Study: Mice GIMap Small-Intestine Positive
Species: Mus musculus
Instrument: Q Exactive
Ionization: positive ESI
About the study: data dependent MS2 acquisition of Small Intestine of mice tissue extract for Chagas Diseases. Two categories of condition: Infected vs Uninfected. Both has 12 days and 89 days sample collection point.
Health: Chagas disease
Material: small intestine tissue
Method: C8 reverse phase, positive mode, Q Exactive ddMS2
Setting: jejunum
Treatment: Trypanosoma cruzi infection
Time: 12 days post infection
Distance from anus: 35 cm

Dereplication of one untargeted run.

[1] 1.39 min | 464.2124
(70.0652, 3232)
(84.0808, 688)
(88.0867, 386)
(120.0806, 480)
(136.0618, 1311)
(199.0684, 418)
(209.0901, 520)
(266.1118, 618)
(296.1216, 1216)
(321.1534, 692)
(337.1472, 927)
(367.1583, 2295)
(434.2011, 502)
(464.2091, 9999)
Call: Fragments: 367.1583 C14H24N4NaO6+, 296.1216 C11H19N3NaO5+, 136.0618 C5H6N5+, 70.0652 C4H8N+. Likely formula C19H31N5O7 ([M+Na]+, ion C19H31N5NaO7+). Likely class: Polypeptides. (p = 0.93).
Possible structures for C19H31N5O7 [M+Na]+ (probability): 21% CC(NC(=O)C1CCCN1C(=O)C(C)NC(=O)C(N)CO)C(=O)N1CCCC1C(=O)O (in silico) | 79% something else

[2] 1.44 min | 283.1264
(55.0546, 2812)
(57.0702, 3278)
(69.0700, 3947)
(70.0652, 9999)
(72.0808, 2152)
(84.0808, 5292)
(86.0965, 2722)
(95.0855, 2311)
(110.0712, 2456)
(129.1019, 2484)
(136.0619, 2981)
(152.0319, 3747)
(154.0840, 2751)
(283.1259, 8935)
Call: Composition C11H20N2NaO5+; not identified further. Another ion of the same compound would help confirm this. (p = 0.92)

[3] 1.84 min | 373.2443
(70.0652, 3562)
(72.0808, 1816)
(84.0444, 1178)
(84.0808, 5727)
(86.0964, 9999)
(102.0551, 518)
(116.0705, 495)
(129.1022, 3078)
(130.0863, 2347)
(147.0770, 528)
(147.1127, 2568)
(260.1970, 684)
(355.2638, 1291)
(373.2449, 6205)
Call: Fragment formulas: 86.0964 C5H12N+, 84.0808 C5H10N+. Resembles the [M+H]+ spectrum of leucylvalyllysine (CC(C)CC(N)C(=O)NC(C(=O)NC(CCCCN)C(=O)O)C(C)C, m/z 359.2653); the precursor differs by +O -H2. Likely C17H32N4O5, observed as [M+H]+. The scaffold is a hypothesis.

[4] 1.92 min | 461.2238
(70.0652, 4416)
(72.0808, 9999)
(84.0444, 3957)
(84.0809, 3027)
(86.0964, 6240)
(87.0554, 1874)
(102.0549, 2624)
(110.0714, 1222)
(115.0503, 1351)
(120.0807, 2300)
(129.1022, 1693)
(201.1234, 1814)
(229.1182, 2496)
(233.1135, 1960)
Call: Peaks explained: 102.0549 C4H8NO2+, 86.0964 C5H12N+, 84.0809 C5H10N+, 84.0444 C4H6NO+, 72.0808 C4H10N+, 70.0652 C4H8N+. Likely formula C19H32N4O9 ([M+H]+, ion C19H33N4O9+). (p = 0.99)

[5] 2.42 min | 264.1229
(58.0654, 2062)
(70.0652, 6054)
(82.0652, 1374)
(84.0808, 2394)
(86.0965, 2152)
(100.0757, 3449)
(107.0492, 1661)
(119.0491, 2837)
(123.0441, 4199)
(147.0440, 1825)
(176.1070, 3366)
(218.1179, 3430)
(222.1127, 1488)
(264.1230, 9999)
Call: Main product ions: 123.0441 C7H7O2+, 100.0757 C5H10NO+, 70.0652 C4H8N+. Composition C14H18NO4+; not identified further. Likely class: Carboxylic acids and derivatives. (p = 1.00)
